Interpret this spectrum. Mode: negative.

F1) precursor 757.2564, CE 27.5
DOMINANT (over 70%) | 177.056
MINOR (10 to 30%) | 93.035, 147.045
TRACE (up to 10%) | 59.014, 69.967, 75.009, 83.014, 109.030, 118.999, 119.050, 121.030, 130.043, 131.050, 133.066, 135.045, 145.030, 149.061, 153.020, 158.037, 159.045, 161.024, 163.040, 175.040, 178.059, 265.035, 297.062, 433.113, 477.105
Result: Tentative composition C34H45O19-.
Peaks:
- 93.035 C6H5O-
- 109.030 C6H5O2-
- 119.050 C8H7O-
- 131.050 C9H7O-
- 133.066 C9H9O-
- 135.045 C8H7O2-
- 145.030 C9H5O2-
- 147.045 C9H7O2-
- 149.061 C9H9O2-
- 153.020 C7H5O4-
- 159.045 C10H7O2-
- 177.056 C10H9O3-
- 477.105 C22H21O12-

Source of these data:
Organism listed for the study: Nephrolepis auriculata
Acquired on: Q Exactive
Project: Reference metabolome of Nephrolepis auriculata, several tissues, redundant spectra removed
